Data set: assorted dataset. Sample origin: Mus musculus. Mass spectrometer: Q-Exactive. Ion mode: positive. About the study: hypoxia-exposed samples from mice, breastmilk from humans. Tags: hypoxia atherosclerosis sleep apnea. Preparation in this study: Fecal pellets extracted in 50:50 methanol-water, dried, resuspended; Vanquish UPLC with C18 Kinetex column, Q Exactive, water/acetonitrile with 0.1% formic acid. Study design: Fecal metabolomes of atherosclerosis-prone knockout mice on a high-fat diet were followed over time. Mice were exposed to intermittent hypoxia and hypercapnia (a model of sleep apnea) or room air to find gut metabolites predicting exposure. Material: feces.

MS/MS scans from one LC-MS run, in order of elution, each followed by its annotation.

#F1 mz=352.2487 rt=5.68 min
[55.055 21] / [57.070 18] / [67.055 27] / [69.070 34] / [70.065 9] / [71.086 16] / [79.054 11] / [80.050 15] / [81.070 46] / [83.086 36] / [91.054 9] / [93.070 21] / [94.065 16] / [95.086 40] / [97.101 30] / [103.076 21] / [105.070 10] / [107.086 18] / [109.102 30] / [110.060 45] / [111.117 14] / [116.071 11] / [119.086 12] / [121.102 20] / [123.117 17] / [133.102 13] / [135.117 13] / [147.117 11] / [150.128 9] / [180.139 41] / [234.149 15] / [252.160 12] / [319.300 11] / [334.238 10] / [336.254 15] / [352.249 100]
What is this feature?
Composition C20H34NO4+; not identified further.
Peak assignments: 55.055 = C4H7+; 57.070 = C4H9+; 67.055 = C5H7+; 69.070 = C5H9+; 70.065 = C4H8N+; 71.086 = C5H11+; 79.054 = C6H7+; 80.050 = C5H6N+; 81.070 = C6H9+; 83.086 = C6H11+; 91.054 = C7H7+; 93.070 = C7H9+; 94.065 = C6H8N+; 95.086 = C7H11+; 97.101 = C7H13+; 103.076 = C5H11O2+; 105.070 = C8H9+; 107.086 = C8H11+; 109.102 = C8H13+; 110.060 = C6H8NO+; 111.117 = C8H15+; 116.071 = C5H10NO2+; 119.086 = C9H11+; 123.117 = C9H15+; 133.102 = C10H13+; 135.117 = C10H15+; 147.117 = C11H15+; 150.128 = C10H16N+; 180.139 = C11H18NO+; 234.149 = C14H20NO2+; 252.160 = C14H22NO3+; 334.238 = C20H32NO3+ (H2O lost); 352.249 = precursor

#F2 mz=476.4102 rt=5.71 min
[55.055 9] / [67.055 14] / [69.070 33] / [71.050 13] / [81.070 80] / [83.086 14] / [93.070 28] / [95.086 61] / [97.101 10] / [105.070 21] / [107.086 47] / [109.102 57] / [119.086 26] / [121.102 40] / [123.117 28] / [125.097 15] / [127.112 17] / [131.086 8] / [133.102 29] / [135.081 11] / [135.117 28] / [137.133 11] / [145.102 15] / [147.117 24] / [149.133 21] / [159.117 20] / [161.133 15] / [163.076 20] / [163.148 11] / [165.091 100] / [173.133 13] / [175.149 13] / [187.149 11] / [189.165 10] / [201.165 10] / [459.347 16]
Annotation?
C30H54NO3+; most likely C30H50O3 as [M+NH4]+. No structure assigned. Likely class: Prenol lipids.
Peak assignments: 55.055 = C4H7+; 67.055 = C5H7+; 69.070 = C5H9+; 71.050 = C4H7O+; 81.070 = C6H9+; 83.086 = C6H11+; 93.070 = C7H9+; 95.086 = C7H11+; 97.101 = C7H13+; 105.070 = C8H9+; 107.086 = C8H11+; 109.102 = C8H13+; 119.086 = C9H11+; 123.117 = C9H15+; 125.097 = C8H13O+; 127.112 = C8H15O+; 131.086 = C10H11+; 133.102 = C10H13+; 135.081 = C9H11O+; 135.117 = C10H15+; 137.133 = C10H17+; 145.102 = C11H13+; 147.117 = C11H15+; 149.133 = C11H17+; 159.117 = C12H15+; 161.133 = C12H17+; 163.076 = C10H11O2+; 163.148 = C12H19+; 165.091 = C10H13O2+; 173.133 = C13H17+; 175.149 = C13H19+; 187.149 = C14H19+; 189.165 = C14H21+; 201.165 = C15H21+

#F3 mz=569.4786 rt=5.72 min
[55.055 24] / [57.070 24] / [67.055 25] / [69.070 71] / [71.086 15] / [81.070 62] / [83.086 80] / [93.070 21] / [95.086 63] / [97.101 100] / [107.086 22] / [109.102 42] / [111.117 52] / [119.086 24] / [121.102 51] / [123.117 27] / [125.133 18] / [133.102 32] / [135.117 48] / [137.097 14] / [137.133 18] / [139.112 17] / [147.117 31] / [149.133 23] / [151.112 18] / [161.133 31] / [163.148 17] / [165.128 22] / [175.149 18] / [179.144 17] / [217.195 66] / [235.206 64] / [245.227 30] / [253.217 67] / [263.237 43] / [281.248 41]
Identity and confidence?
Tentative composition C34H65O6+.
Peak assignments: 55.055 = C4H7+; 57.070 = C4H9+; 67.055 = C5H7+; 69.070 = C5H9+; 71.086 = C5H11+; 81.070 = C6H9+; 83.086 = C6H11+; 93.070 = C7H9+; 95.086 = C7H11+; 97.101 = C7H13+; 107.086 = C8H11+; 109.102 = C8H13+; 111.117 = C8H15+; 119.086 = C9H11+; 123.117 = C9H15+; 125.133 = C9H17+; 133.102 = C10H13+; 135.117 = C10H15+; 137.097 = C9H13O+; 137.133 = C10H17+; 139.112 = C9H15O+; 147.117 = C11H15+; 149.133 = C11H17+; 151.112 = C10H15O+; 161.133 = C12H17+; 163.148 = C12H19+; 165.128 = C11H17O+; 175.149 = C13H19+; 179.144 = C12H19O+; 217.195 = C16H25+; 235.206 = C16H27O+; 245.227 = C18H29+; 253.217 = C16H29O2+; 263.237 = C18H31O+; 281.248 = C18H33O2+

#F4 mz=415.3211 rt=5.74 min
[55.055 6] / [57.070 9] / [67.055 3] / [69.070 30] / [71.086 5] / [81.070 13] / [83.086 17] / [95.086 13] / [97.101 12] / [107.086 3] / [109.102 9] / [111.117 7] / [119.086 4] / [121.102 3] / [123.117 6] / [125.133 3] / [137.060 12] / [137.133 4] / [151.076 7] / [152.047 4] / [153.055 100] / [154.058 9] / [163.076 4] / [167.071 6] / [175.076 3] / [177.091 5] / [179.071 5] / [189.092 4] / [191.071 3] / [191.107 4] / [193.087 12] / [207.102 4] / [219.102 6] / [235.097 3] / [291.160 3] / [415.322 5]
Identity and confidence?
Composition C27H43O3+; not identified further. Likely class: Prenol lipids.
Peak assignments: 55.055 = C4H7+; 57.070 = C4H9+; 69.070 = C5H9+; 71.086 = C5H11+; 81.070 = C6H9+; 83.086 = C6H11+; 95.086 = C7H11+; 97.101 = C7H13+; 109.102 = C8H13+; 111.117 = C8H15+; 119.086 = C9H11+; 123.117 = C9H15+; 137.060 = C8H9O2+; 151.076 = C9H11O2+; 153.055 = C8H9O3+; 167.071 = C9H11O3+; 177.091 = C11H13O2+; 179.071 = C10H11O3+; 191.107 = C12H15O2+; 193.087 = C11H13O3+; 207.102 = C12H15O3+; 219.102 = C13H15O3+; 415.322 = precursor

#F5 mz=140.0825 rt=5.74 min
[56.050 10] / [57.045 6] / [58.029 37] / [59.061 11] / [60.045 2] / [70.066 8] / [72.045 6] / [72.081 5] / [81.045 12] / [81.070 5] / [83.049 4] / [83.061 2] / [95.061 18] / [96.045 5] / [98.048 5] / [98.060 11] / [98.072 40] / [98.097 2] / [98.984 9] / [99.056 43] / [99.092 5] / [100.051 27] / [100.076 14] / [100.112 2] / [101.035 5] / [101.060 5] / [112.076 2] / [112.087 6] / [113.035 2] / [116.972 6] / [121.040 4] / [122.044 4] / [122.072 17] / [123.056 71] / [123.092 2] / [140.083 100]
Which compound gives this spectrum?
Composition C6H10N3O+; not identified further.
Peak assignments: 56.050 = C3H6N+ (C3H4N2O lost); 57.045 = C2H5N2+ (C4H5NO lost); 58.029 = C2H4NO+ (C4H6N2 lost); 59.061 = C2H7N2+ (C4H3NO lost); 70.066 = C4H8N+ (C2H2N2O lost); 72.045 = C3H6NO+ (C3H4N2 lost); 72.081 = C4H10N+ (C2N2O lost); 81.045 = C4H5N2+ (C2H5NO lost); 83.049 = C5H7O+ (CH3N3 lost); 95.061 = C5H7N2+ (CH3NO lost); 96.045 = C5H6NO+ (CH4N2 lost); 98.060 = C5H8NO+ (CH2N2 lost); 98.072 = C4H8N3+ (C2H2O lost); 99.056 = C4H7N2O+ (C2H3N lost); 100.051 = C3H6N3O+ (C3H4 lost); 100.076 = C5H10NO+ (CN2 lost); 112.087 = C5H10N3+ (CO lost); 122.072 = C6H8N3+ (H2O lost); 123.056 = C6H7N2O+ (NH3 lost); 140.083 = precursor

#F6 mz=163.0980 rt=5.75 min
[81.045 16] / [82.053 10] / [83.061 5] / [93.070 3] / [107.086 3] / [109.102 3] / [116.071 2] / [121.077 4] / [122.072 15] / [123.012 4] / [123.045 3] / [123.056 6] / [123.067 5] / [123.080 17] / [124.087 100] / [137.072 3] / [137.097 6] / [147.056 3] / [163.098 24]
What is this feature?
Composition C8H11N4+; not identified further.
Peak assignments: 81.045 = C4H5N2+ (C4H6N2 lost); 83.061 = C4H7N2+ (C4H4N2 lost); 121.077 = C7H9N2+ (CH2N2 lost); 122.072 = C6H8N3+ (C2H3N lost); 123.067 = C5H7N4+ (C3H4 lost); 123.080 = C6H9N3+•; 124.087 = C6H10N3+ (C2HN lost); 163.098 = precursor

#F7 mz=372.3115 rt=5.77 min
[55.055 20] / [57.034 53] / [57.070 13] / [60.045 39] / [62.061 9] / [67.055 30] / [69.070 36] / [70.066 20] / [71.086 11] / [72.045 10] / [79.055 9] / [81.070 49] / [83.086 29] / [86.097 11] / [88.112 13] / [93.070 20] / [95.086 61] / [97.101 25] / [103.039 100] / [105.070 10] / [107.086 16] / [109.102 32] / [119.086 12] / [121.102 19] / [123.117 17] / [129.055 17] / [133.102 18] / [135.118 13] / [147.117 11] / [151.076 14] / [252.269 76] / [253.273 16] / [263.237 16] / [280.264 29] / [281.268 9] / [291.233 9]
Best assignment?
Tentative composition C21H42NO4+.
Peak assignments: 55.055 = C4H7+; 57.034 = C3H5O+; 57.070 = C4H9+; 60.045 = C2H6NO+; 62.061 = C2H8NO+; 67.055 = C5H7+; 69.070 = C5H9+; 70.066 = C4H8N+; 71.086 = C5H11+; 72.045 = C3H6NO+; 79.055 = C6H7+; 81.070 = C6H9+; 83.086 = C6H11+; 86.097 = C5H12N+; 88.112 = C5H14N+; 93.070 = C7H9+; 95.086 = C7H11+; 97.101 = C7H13+; 103.039 = C4H7O3+; 105.070 = C8H9+; 107.086 = C8H11+; 109.102 = C8H13+; 119.086 = C9H11+; 123.117 = C9H15+; 129.055 = C6H9O3+; 133.102 = C10H13+; 135.118 = C10H15+; 147.117 = C11H15+; 151.076 = C9H11O2+; 252.269 = C17H34N+; 263.237 = C18H31O+; 280.264 = C18H34NO+ (C3H8O3 lost); 291.233 = C19H31O2+ (C2H11NO2 lost)

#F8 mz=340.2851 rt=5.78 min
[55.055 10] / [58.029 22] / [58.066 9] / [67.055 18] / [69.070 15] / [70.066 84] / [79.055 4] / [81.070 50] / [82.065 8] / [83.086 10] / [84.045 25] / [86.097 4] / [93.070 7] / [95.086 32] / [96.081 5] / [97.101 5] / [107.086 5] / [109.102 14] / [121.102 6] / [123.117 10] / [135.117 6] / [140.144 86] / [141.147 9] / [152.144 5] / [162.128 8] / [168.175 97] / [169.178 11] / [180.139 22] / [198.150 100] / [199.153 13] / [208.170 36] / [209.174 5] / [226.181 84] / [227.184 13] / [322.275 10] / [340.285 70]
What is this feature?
Composition C20H38NO3+; not identified further.
Peak assignments: 55.055 = C4H7+; 58.029 = C2H4NO+; 58.066 = C3H8N+; 67.055 = C5H7+; 69.070 = C5H9+; 70.066 = C4H8N+; 79.055 = C6H7+; 81.070 = C6H9+; 82.065 = C5H8N+; 83.086 = C6H11+; 84.045 = C4H6NO+; 86.097 = C5H12N+; 93.070 = C7H9+; 95.086 = C7H11+; 96.081 = C6H10N+; 97.101 = C7H13+; 107.086 = C8H11+; 109.102 = C8H13+; 123.117 = C9H15+; 135.117 = C10H15+; 140.144 = C9H18N+; 152.144 = C10H18N+; 162.128 = C11H16N+; 168.175 = C11H22N+; 180.139 = C11H18NO+; 198.150 = C11H20NO2+; 208.170 = C13H22NO+; 226.181 = C13H24NO2+; 322.275 = C20H36NO2+ (H2O lost); 340.285 = precursor

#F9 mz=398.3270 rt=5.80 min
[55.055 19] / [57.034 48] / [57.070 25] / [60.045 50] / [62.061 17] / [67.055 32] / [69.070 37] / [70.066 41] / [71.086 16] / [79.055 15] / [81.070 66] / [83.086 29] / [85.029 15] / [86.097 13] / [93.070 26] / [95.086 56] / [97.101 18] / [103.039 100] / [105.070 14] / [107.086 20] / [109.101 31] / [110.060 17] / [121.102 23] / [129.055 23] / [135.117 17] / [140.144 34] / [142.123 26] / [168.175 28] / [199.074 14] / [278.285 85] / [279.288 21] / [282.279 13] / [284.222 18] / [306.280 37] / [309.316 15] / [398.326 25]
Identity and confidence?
Tentative composition C23H44NO4+.
Peak assignments: 55.055 = C4H7+; 57.034 = C3H5O+; 57.070 = C4H9+; 60.045 = C2H6NO+; 62.061 = C2H8NO+; 67.055 = C5H7+; 69.070 = C5H9+; 70.066 = C4H8N+; 71.086 = C5H11+; 79.055 = C6H7+; 81.070 = C6H9+; 83.086 = C6H11+; 85.029 = C4H5O2+; 86.097 = C5H12N+; 93.070 = C7H9+; 95.086 = C7H11+; 97.101 = C7H13+; 103.039 = C4H7O3+; 105.070 = C8H9+; 107.086 = C8H11+; 109.101 = C8H13+; 110.060 = C6H8NO+; 129.055 = C6H9O3+; 135.117 = C10H15+; 140.144 = C9H18N+; 142.123 = C8H16NO+; 168.175 = C11H22N+; 278.285 = C19H36N+; 282.279 = C18H36NO+; 284.222 = C16H30NO3+; 306.280 = C20H36NO+ (C3H8O3 lost); 309.316 = C21H41O+ (C2H3NO3 lost); 398.326 = precursor

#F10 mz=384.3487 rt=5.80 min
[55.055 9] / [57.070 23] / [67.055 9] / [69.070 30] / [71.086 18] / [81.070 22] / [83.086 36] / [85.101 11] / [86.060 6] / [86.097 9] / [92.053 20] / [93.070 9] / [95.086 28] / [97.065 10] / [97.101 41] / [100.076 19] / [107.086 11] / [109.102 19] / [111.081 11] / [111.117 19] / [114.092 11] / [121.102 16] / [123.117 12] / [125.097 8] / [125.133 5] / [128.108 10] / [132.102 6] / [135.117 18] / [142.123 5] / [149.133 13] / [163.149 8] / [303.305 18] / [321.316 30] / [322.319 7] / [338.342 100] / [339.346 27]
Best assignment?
C23H46NO3+; most likely C23H45NO3 as [M+H]+. No structure assigned.
Peak assignments: 55.055 = C4H7+; 57.070 = C4H9+; 67.055 = C5H7+; 69.070 = C5H9+; 71.086 = C5H11+; 81.070 = C6H9+; 83.086 = C6H11+; 85.101 = C6H13+; 86.060 = C4H8NO+; 86.097 = C5H12N+; 93.070 = C7H9+; 95.086 = C7H11+; 97.065 = C6H9O+; 97.101 = C7H13+; 100.076 = C5H10NO+; 107.086 = C8H11+; 109.102 = C8H13+; 111.081 = C7H11O+; 111.117 = C8H15+; 114.092 = C6H12NO+; 123.117 = C9H15+; 125.097 = C8H13O+; 125.133 = C9H17+; 128.108 = C7H14NO+; 132.102 = C6H14NO2+; 135.117 = C10H15+; 142.123 = C8H16NO+; 149.133 = C11H17+; 163.149 = C12H19+; 303.305 = C22H39+ (CH7NO3 lost); 321.316 = C22H41O+ (CH5NO2 lost); 338.342 = C22H44NO+ (CH2O2 lost)

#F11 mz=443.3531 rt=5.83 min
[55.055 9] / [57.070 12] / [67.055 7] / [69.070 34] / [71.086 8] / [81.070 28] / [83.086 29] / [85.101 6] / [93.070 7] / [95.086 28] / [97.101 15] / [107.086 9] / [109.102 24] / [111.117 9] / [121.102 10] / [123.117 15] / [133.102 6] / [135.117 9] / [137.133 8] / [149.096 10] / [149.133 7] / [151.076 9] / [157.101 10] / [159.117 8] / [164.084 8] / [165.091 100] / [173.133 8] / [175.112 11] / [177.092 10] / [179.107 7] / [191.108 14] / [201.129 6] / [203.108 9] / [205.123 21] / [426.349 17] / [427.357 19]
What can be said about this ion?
Composition C29H47O3+; not identified further.
Peak assignments: 55.055 = C4H7+; 57.070 = C4H9+; 67.055 = C5H7+; 69.070 = C5H9+; 71.086 = C5H11+; 81.070 = C6H9+; 83.086 = C6H11+; 85.101 = C6H13+; 93.070 = C7H9+; 95.086 = C7H11+; 97.101 = C7H13+; 107.086 = C8H11+; 109.102 = C8H13+; 111.117 = C8H15+; 123.117 = C9H15+; 133.102 = C10H13+; 135.117 = C10H15+; 137.133 = C10H17+; 149.096 = C10H13O+; 149.133 = C11H17+; 151.076 = C9H11O2+; 157.101 = C12H13+; 159.117 = C12H15+; 165.091 = C10H13O2+; 173.133 = C13H17+; 175.112 = C12H15O+; 177.092 = C11H13O2+; 179.107 = C11H15O2+; 191.108 = C12H15O2+; 201.129 = C14H17O+; 203.108 = C13H15O2+; 205.123 = C13H17O2+; 426.349 = C29H46O2+•

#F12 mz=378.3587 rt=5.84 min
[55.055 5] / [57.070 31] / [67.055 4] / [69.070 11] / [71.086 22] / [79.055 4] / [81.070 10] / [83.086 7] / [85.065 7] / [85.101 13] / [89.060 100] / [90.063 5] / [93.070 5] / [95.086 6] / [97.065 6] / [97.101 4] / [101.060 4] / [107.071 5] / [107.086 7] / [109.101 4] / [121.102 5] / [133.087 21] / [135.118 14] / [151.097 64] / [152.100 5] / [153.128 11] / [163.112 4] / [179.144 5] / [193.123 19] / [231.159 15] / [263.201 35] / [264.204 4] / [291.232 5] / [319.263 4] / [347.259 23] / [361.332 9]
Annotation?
C21H48NO4+; most likely C21H44O4 as [M+NH4]+. No structure assigned. Likely class: Organooxygen compounds.
Chance of each structure for C21H44O4 [M+NH4]+: 2-[2-(2-pentadecoxyethoxy)ethoxy]ethanol, CCCCCCCCCCCCCCCOCCOCCOCCO, p=0.48; something else, p=0.52
Peak assignments: 55.055 = C4H7+; 57.070 = C4H9+; 69.070 = C5H9+; 71.086 = C5H11+; 81.070 = C6H9+; 83.086 = C6H11+; 85.065 = C5H9O+; 85.101 = C6H13+; 93.070 = C7H9+; 95.086 = C7H11+; 97.065 = C6H9O+; 97.101 = C7H13+; 107.071 = C4H11O3+; 107.086 = C8H11+; 135.118 = C10H15+; 151.097 = C6H15O4+; 153.128 = C10H17O+; 179.144 = C12H19O+; 361.332 = C21H45O4+ (NH3 lost)

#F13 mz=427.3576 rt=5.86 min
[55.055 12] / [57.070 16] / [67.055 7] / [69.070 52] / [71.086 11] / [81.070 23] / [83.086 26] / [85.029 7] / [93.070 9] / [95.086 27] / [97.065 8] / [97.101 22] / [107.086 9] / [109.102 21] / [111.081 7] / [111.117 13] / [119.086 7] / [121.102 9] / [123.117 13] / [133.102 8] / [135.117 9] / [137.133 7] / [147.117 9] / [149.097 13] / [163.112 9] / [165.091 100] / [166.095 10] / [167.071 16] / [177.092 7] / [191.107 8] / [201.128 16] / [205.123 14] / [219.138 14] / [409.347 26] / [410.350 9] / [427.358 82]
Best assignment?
Tentative composition C29H47O2+. May be an in-source fragment of F11.
Peak assignments: 55.055 = C4H7+; 57.070 = C4H9+; 67.055 = C5H7+; 69.070 = C5H9+; 71.086 = C5H11+; 81.070 = C6H9+; 83.086 = C6H11+; 85.029 = C4H5O2+; 93.070 = C7H9+; 95.086 = C7H11+; 97.065 = C6H9O+; 97.101 = C7H13+; 107.086 = C8H11+; 109.102 = C8H13+; 111.081 = C7H11O+; 111.117 = C8H15+; 119.086 = C9H11+; 123.117 = C9H15+; 133.102 = C10H13+; 135.117 = C10H15+; 137.133 = C10H17+; 147.117 = C11H15+; 149.097 = C10H13O+; 163.112 = C11H15O+; 165.091 = C10H13O2+; 177.092 = C11H13O2+; 191.107 = C12H15O2+; 201.128 = C14H17O+; 205.123 = C13H17O2+; 219.138 = C14H19O2+; 409.347 = C29H45O+ (H2O lost); 427.358 = precursor

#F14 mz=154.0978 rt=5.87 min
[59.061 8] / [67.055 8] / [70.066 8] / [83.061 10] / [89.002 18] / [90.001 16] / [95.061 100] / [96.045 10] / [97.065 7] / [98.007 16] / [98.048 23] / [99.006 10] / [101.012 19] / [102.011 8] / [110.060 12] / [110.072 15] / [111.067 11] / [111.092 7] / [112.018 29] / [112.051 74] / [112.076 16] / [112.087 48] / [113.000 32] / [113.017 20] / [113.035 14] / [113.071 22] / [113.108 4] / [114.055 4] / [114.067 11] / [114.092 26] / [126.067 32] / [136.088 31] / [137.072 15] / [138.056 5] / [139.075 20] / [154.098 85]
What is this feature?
Composition C7H12N3O+; not identified further.
Peak assignments: 59.061 = C2H7N2+ (C5H5NO lost); 67.055 = C5H7+ (C2H5N3O lost); 70.066 = C4H8N+ (C3H4N2O lost); 83.061 = C4H7N2+ (C3H5NO lost); 95.061 = C5H7N2+ (C2H5NO lost); 96.045 = C5H6NO+ (C2H6N2 lost); 110.060 = C6H8NO+ (CH4N2 lost); 110.072 = C5H8N3+ (C2H4O lost); 111.092 = C6H11N2+ (HNCO lost); 112.051 = C4H6N3O+ (C3H6 lost); 112.076 = C6H10NO+ (CH2N2 lost); 112.087 = C5H10N3+ (C2H2O lost); 113.071 = C5H9N2O+ (C2H3N lost); 114.067 = C4H8N3O+ (C3H4 lost); 114.092 = C6H12NO+ (CN2 lost); 126.067 = C5H8N3O+ (C2H4 lost); 136.088 = C7H10N3+ (H2O lost); 137.072 = C7H9N2O+ (NH3 lost); 139.075 = C6H9N3O+•; 154.098 = precursor

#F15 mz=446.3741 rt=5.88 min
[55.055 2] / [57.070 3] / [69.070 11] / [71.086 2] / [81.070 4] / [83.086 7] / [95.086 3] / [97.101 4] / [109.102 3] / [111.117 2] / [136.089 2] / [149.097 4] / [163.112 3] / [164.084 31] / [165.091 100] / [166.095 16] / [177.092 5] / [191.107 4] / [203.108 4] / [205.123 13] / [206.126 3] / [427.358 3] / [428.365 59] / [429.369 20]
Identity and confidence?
C27H48N3O2+ fits the precursor and fragments; [M+H]+ of C27H47N3O2. Structure not assigned.
Peak assignments: 69.070 = C5H9+; 83.086 = C6H11+; 149.097 = C10H13O+; 164.084 = C10H12O2+•; 165.091 = C10H13O2+; 177.092 = C11H13O2+; 205.123 = C13H17O2+; 428.365 = C27H46N3O+ (H2O lost)

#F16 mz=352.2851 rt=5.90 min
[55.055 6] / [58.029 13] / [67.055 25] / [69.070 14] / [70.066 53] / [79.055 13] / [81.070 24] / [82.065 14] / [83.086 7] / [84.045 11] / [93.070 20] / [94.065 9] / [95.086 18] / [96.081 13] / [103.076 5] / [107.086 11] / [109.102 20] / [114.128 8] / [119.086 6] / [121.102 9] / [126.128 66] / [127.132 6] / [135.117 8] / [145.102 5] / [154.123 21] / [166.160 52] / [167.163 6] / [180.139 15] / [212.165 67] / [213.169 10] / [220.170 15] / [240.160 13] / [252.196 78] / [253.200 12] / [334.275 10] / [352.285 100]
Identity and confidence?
Composition C21H38NO3+; not identified further.
Peak assignments: 55.055 = C4H7+; 58.029 = C2H4NO+; 67.055 = C5H7+; 69.070 = C5H9+; 70.066 = C4H8N+; 79.055 = C6H7+; 81.070 = C6H9+; 82.065 = C5H8N+; 83.086 = C6H11+; 84.045 = C4H6NO+; 93.070 = C7H9+; 94.065 = C6H8N+; 95.086 = C7H11+; 96.081 = C6H10N+; 103.076 = C5H11O2+; 107.086 = C8H11+; 109.102 = C8H13+; 114.128 = C7H16N+; 119.086 = C9H11+; 126.128 = C8H16N+; 135.117 = C10H15+; 145.102 = C11H13+; 154.123 = C9H16NO+; 166.160 = C11H20N+; 180.139 = C11H18NO+; 212.165 = C12H22NO2+; 220.170 = C14H22NO+; 240.160 = C13H22NO3+; 252.196 = C15H26NO2+; 334.275 = C21H36NO2+ (H2O lost); 352.285 = precursor

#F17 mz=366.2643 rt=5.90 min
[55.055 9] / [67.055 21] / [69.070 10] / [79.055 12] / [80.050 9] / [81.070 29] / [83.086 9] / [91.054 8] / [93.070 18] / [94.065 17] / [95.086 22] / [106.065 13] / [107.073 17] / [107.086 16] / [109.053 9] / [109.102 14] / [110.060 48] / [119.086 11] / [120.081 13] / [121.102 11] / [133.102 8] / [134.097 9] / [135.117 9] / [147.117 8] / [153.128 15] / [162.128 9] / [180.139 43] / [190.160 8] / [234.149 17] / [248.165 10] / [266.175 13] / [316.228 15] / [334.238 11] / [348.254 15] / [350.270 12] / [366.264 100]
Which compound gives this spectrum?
Composition C21H36NO4+; not identified further.
Peak assignments: 55.055 = C4H7+; 67.055 = C5H7+; 69.070 = C5H9+; 79.055 = C6H7+; 80.050 = C5H6N+; 81.070 = C6H9+; 83.086 = C6H11+; 91.054 = C7H7+; 93.070 = C7H9+; 94.065 = C6H8N+; 95.086 = C7H11+; 106.065 = C7H8N+; 107.073 = C7H9N+•; 107.086 = C8H11+; 109.053 = C6H7NO+•; 109.102 = C8H13+; 110.060 = C6H8NO+; 119.086 = C9H11+; 120.081 = C8H10N+; 133.102 = C10H13+; 134.097 = C9H12N+; 135.117 = C10H15+; 147.117 = C11H15+; 153.128 = C10H17O+; 162.128 = C11H16N+; 180.139 = C11H18NO+; 190.160 = C13H20N+; 234.149 = C14H20NO2+; 248.165 = C15H22NO2+; 266.175 = C15H24NO3+; 316.228 = C20H30NO2+ (CH6O2 lost); 334.238 = C20H32NO3+ (CH4O lost); 348.254 = C21H34NO3+ (H2O lost); 366.264 = precursor

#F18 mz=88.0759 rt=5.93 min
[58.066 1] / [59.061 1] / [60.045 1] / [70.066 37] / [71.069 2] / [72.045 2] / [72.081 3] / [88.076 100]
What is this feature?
C4H10NO+; most likely C4H9NO as [M+H]+. No structure assigned.
Chance of each structure for C4H9NO [M+H]+: 4-Aminobutanal, NCCCC=O, p=0.10; something else, p=0.90
Peak assignments: 70.066 = C4H8N+ (H2O lost); 72.045 = C3H6NO+ (CH4 lost); 88.076 = precursor
